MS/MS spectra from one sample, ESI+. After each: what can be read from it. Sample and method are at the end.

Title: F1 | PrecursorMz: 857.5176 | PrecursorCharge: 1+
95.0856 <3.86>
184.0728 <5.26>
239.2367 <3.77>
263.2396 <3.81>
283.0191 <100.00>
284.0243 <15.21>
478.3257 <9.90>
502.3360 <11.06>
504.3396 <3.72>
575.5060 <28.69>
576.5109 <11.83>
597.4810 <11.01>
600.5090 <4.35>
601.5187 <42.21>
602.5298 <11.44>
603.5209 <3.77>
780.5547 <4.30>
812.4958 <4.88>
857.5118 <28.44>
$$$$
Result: C43H79NaO13P+; most likely C43H79O13P as [M+Na]+. No structure assigned. Likely class: Glycerophospholipids. RT = 488 s.
Annotated peaks: m/z 283.0191 C6H13NaO9P+; m/z 575.5060 C37H67O4+; m/z 857.5118 C43H79NaO13P+ precursor

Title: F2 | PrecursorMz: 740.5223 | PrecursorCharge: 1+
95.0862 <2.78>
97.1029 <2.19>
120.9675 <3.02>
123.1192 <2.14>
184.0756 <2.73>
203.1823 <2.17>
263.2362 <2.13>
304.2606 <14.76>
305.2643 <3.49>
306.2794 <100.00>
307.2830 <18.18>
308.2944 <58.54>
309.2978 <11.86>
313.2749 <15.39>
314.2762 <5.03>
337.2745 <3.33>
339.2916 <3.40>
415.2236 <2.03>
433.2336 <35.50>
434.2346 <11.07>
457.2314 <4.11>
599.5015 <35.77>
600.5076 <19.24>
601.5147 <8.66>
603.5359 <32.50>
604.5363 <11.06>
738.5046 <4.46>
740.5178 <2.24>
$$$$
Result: Fragments are those of a phosphatidylethanolamine. Mass fits PE 36:4, C41H74NO8P, as [M+H]+. Sum composition; the individual chains are not resolved. RT = 504 s.
Annotated peaks: m/z 306.2794 C20H36NO+; m/z 308.2944 C20H38NO+; m/z 313.2749 C19H37O3+; m/z 433.2336 C21H38O7P+; m/z 599.5015 C39H67O4+; m/z 603.5359 C39H71O4+; m/z 740.5178 C41H75NO8P+ precursor

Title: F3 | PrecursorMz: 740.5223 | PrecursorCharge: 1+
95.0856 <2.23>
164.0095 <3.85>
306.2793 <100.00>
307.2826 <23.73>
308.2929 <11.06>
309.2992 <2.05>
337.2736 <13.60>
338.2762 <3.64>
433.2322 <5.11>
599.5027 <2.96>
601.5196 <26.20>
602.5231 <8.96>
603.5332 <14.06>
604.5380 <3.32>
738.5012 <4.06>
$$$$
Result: Composition C41H75NO8P+; not identified further. Likely class: Glycerophospholipids. RT = 580 s.
Annotated peaks: m/z 306.2793 C20H36NO+; m/z 337.2736 C21H37O3+; m/z 601.5196 C39H69O4+; m/z 603.5332 C39H71O4+

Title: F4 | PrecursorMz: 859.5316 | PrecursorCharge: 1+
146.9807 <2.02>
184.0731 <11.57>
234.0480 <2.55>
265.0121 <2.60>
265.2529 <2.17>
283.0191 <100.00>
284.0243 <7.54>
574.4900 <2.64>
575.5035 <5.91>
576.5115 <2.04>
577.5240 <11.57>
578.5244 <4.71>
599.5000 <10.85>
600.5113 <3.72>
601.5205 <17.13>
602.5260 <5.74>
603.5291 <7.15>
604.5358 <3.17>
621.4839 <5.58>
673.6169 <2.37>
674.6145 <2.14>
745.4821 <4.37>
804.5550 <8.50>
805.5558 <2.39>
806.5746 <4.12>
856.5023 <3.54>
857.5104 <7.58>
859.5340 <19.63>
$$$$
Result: C43H81NaO13P+; most likely C43H81O13P as [M+Na]+. No structure assigned. Likely class: Glycerophospholipids. RT = 573 s.
Annotated peaks: m/z 184.0731 C9H12O4+•; m/z 283.0191 C6H13NaO9P+; m/z 599.5000 C37H68NaO4+; m/z 601.5205 C39H69O4+; m/z 621.4839 C34H70O7P+; m/z 859.5340 C43H81NaO13P+ precursor

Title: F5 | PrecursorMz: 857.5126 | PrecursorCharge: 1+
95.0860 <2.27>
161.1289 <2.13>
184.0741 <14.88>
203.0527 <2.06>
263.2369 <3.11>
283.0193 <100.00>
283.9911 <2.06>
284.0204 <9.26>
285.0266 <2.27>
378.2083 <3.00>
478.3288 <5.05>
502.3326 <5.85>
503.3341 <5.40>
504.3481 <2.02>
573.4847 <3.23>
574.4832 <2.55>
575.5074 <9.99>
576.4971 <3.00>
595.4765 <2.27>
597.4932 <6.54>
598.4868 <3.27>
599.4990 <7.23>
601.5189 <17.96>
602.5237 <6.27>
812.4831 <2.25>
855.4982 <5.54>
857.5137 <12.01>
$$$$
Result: C43H79NaO13P+; most likely C43H79O13P as [M+Na]+. No structure assigned. Likely class: Glycerophospholipids. RT = 514 s.
Annotated peaks: m/z 283.0193 C6H13NaO9P+; m/z 599.4990 C37H68NaO4+; m/z 857.5137 C43H79NaO13P+ precursor

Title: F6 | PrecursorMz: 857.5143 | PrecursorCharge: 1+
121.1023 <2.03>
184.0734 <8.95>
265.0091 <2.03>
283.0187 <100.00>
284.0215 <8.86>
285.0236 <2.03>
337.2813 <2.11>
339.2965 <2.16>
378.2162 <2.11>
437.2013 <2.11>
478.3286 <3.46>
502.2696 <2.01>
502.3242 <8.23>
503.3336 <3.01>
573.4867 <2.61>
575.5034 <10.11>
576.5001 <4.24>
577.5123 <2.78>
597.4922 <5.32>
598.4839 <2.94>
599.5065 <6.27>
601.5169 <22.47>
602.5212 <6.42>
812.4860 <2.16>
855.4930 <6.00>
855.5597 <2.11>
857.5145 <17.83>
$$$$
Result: C43H79NaO13P+; most likely C43H79O13P as [M+Na]+. No structure assigned. RT = 513 s.
Annotated peaks: m/z 283.0187 C6H13NaO9P+; m/z 857.5145 C43H79NaO13P+ precursor

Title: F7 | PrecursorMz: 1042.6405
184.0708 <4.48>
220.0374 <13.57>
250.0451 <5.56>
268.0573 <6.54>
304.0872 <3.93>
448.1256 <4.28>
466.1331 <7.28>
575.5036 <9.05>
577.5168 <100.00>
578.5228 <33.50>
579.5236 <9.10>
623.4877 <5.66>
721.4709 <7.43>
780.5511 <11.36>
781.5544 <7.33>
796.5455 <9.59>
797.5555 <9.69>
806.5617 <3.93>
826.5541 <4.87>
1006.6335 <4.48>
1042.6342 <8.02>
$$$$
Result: Unknown. RT = 553 s

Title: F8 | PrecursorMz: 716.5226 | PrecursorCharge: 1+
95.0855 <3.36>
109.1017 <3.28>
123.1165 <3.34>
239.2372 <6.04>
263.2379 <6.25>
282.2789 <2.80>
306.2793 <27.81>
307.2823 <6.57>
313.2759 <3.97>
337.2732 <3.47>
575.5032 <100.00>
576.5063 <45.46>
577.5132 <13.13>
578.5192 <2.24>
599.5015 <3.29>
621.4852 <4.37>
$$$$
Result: [M+H]+ of PE 34:2, C39H74NO8P (rule-based lipid annotation). Only the total of carbons and double bonds is known. RT = 558 s.
Annotated peaks: m/z 239.2372 C16H31O+; m/z 263.2379 C18H31O+; m/z 306.2793 C20H36NO+; m/z 575.5032 C37H67O4+; m/z 621.4852 C34H70O7P+

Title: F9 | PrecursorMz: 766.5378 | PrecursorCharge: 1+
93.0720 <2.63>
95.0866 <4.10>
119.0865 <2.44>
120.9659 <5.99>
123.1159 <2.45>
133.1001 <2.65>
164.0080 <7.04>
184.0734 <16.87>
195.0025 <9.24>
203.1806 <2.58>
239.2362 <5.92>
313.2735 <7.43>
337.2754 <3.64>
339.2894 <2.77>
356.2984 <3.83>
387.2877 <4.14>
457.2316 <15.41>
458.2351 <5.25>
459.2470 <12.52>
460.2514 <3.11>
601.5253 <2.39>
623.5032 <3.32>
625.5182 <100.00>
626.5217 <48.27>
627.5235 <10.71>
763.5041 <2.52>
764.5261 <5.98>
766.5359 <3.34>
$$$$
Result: Composition C43H77NO8P+; not identified further. Likely class: Glycerophospholipids. RT = 563 s.
Annotated peaks: m/z 184.0734 C5H15NO4P+; m/z 239.2362 C16H31O+; m/z 313.2735 C19H37O3+; m/z 625.5182 C41H69O4+; m/z 766.5359 C43H77NO8P+ precursor

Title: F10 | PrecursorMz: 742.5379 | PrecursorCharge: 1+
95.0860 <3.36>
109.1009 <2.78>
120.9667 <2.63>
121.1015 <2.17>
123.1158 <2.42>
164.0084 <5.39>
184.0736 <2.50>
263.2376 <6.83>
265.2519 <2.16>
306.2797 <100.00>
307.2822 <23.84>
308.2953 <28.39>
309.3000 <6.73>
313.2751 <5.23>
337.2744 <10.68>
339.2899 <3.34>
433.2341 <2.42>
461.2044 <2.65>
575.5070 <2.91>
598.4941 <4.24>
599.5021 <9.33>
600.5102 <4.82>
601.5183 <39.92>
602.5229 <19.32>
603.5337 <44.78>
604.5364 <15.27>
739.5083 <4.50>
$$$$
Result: [M+H]+ of PE 36:3, C41H76NO8P (rule-based lipid annotation). RT = 563 s.
Annotated peaks: m/z 263.2376 C18H31O+; m/z 306.2797 C20H36NO+; m/z 308.2953 C20H38NO+; m/z 313.2751 C19H37O3+; m/z 337.2744 C21H37O3+; m/z 598.4941 C35H69NO4P+; m/z 599.5021 C39H67O4+; m/z 600.5102 C35H71NO4P+; m/z 601.5183 C39H69O4+; m/z 603.5337 C39H71O4+

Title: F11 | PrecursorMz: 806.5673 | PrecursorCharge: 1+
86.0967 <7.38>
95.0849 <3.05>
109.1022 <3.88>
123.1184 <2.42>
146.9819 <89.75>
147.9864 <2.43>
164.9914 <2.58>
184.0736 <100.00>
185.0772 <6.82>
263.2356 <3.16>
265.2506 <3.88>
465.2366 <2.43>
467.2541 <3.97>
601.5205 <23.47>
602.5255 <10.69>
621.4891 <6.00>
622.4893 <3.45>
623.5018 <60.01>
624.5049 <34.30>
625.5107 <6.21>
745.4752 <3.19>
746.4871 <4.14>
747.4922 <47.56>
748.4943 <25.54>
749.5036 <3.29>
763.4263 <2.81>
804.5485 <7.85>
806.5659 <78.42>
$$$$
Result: C46H81NO8P+; most likely C46H80NO8P as [M+H]+. No structure assigned. RT = 559 s.
Annotated peaks: m/z 86.0967 C5H12N+; m/z 184.0736 C5H15NO4P+; m/z 601.5205 C39H69O4+; m/z 621.4891 C41H65O4+; m/z 748.4943 C42H71NO8P+; m/z 806.5659 C46H81NO8P+ precursor

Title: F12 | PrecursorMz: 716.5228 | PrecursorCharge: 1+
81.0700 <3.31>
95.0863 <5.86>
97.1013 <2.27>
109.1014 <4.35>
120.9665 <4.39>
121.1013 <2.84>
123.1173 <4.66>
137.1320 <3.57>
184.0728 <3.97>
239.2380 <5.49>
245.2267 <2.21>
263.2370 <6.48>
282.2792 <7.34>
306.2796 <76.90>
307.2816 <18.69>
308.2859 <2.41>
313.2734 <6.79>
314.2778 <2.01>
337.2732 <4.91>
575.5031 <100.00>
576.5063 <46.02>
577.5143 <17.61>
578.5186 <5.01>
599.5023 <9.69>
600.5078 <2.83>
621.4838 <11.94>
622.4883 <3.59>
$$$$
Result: Fragments are those of a phosphatidylethanolamine. Mass fits PE 34:2, C39H74NO8P, as [M+H]+. RT = 551 s.
Annotated peaks: m/z 95.0863 C7H11+; m/z 109.1014 C8H13+; m/z 123.1173 C9H15+; m/z 239.2380 C16H31O+; m/z 263.2370 C18H31O+; m/z 282.2792 C18H36NO+; m/z 306.2796 C20H36NO+; m/z 313.2734 C19H37O3+; m/z 337.2732 C21H37O3+; m/z 575.5031 C37H67O4+; m/z 621.4838 C34H70O7P+

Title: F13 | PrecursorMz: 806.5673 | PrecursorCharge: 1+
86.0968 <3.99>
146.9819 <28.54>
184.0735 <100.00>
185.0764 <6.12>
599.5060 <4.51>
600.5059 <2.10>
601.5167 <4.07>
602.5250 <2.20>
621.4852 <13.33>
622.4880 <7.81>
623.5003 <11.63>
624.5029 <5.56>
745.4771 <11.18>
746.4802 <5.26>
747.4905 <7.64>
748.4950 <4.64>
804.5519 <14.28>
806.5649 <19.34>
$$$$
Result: C46H81NO8P+; most likely C46H80NO8P as [M+H]+. No structure assigned. RT = 576 s.
Annotated peaks: m/z 184.0735 C5H15NO4P+; m/z 599.5060 C39H67O4+; m/z 621.4852 C34H70O7P+; m/z 623.5003 C34H72O7P+; m/z 806.5649 C46H81NO8P+ precursor

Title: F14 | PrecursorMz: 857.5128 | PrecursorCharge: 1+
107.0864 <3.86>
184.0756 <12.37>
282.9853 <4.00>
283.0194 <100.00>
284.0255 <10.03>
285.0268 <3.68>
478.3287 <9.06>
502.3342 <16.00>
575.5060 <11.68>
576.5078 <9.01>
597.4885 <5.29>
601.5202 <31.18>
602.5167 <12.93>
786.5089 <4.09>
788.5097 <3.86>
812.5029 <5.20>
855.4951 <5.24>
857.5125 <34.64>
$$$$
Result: C43H79NaO13P+; most likely C43H79O13P as [M+Na]+. No structure assigned. RT = 490 s.
Annotated peaks: m/z 283.0194 C6H13NaO9P+; m/z 575.5060 C37H67O4+; m/z 597.4885 C39H65O4+; m/z 601.5202 C39H69O4+; m/z 857.5125 C43H79NaO13P+ precursor

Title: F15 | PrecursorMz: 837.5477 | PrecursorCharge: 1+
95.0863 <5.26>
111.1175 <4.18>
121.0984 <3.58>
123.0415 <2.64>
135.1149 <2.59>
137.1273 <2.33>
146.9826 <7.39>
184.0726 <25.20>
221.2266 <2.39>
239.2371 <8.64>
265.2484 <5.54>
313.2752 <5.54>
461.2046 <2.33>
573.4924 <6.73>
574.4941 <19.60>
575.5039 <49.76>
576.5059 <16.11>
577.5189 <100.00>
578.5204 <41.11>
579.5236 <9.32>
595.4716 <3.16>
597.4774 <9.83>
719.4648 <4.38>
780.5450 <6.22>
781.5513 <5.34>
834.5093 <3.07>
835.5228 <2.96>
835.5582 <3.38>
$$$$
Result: C43H82O13P+; most likely C43H81O13P as [M+H]+. No structure assigned. Likely class: Glycerophospholipids. RT = 575 s.
Annotated peaks: m/z 95.0863 C7H11+; m/z 111.1175 C8H15+; m/z 184.0726 C9H12O4+•; m/z 239.2371 C16H31O+; m/z 313.2752 C19H37O3+; m/z 574.4941 C37H66O4+•; m/z 575.5039 C37H67O4+; m/z 577.5189 C37H69O4+; m/z 719.4648 C41H68O8P+

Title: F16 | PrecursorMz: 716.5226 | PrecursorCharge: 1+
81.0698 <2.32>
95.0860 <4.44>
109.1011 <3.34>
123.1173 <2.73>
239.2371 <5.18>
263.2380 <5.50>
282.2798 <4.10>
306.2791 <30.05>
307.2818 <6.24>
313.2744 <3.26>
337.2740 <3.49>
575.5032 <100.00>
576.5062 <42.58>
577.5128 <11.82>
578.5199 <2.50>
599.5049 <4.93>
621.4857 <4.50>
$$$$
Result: [M+H]+ of PE 34:2, C39H74NO8P (rule-based lipid annotation). Only the total of carbons and double bonds is known. RT = 557 s.
Annotated peaks: m/z 95.0860 C7H11+; m/z 239.2371 C16H31O+; m/z 263.2380 C18H31O+; m/z 282.2798 C18H36NO+; m/z 306.2791 C20H36NO+; m/z 575.5032 C37H67O4+; m/z 621.4857 C34H70O7P+

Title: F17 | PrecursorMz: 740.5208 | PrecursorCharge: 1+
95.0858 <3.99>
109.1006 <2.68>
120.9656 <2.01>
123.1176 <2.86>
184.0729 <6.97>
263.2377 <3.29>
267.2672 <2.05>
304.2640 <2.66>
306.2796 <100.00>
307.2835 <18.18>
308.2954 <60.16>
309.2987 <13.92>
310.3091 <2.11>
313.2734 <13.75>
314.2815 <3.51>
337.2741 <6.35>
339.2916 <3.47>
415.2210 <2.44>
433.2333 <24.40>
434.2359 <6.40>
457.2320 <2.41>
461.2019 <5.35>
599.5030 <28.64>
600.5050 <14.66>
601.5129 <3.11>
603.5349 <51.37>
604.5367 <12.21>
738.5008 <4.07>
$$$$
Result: Composition C41H75NO8P+; not identified further. RT = 537 s.
Annotated peaks: m/z 184.0729 C5H15NO4P+; m/z 306.2796 C20H36NO+; m/z 308.2954 C20H38NO+; m/z 313.2734 C19H37O3+; m/z 337.2741 C21H37O3+; m/z 599.5030 C39H67O4+; m/z 603.5349 C39H71O4+

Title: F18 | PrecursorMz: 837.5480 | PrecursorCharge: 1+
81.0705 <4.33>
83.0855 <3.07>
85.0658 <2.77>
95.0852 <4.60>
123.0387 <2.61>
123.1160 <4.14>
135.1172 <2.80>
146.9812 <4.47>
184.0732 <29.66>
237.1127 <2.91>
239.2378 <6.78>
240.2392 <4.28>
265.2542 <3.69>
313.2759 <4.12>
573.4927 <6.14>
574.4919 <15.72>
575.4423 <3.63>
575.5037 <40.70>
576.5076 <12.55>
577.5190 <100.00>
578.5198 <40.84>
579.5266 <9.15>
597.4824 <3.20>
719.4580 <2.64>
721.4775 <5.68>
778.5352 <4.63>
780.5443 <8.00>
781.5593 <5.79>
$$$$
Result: C43H82O13P+; most likely C43H81O13P as [M+H]+. No structure assigned. Likely class: Glycerophospholipids. RT = 577 s.
Annotated peaks: m/z 81.0705 C6H9+; m/z 95.0852 C7H11+; m/z 123.1160 C9H15+; m/z 184.0732 C9H12O4+•; m/z 239.2378 C16H31O+; m/z 575.5037 C37H67O4+; m/z 577.5190 C37H69O4+; m/z 721.4775 C41H70O8P+; m/z 781.5593 C41H82O11P+

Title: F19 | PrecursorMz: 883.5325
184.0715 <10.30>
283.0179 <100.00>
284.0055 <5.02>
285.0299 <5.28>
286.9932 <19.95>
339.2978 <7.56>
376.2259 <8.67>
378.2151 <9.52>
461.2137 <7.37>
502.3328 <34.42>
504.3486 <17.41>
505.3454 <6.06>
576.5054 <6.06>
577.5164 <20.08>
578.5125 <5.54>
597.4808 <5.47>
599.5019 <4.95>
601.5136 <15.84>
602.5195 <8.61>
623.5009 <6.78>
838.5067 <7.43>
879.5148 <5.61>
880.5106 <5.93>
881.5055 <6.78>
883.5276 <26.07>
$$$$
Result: No confident match or formula. RT = 510 s

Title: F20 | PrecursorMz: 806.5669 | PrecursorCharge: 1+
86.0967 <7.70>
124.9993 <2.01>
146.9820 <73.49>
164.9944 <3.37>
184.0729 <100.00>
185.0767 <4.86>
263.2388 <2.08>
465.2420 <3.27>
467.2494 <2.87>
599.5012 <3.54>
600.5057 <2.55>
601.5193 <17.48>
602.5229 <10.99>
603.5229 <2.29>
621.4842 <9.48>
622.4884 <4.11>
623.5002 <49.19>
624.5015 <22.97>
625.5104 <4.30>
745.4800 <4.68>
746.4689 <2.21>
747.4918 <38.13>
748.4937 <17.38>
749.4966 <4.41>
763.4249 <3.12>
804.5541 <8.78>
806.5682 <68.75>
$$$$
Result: C46H81NO8P+; most likely C46H80NO8P as [M+H]+. No structure assigned. Likely class: Glycerophospholipids. RT = 561 s.
Annotated peaks: m/z 86.0967 C5H12N+; m/z 184.0729 C5H15NO4P+; m/z 601.5193 C39H69O4+; m/z 621.4842 C34H70O7P+; m/z 623.5002 C34H72O7P+; m/z 806.5682 C46H81NO8P+ precursor

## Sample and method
Mass spectrometer: maXis
Sample: a blank or control run
Study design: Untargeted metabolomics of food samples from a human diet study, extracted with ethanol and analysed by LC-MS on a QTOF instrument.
Extract: ethanol
Material: food
Method: C18 RP-UPLC, Bruker maXis Impact QTOF
Title: ONR - Human Diet - QTOF
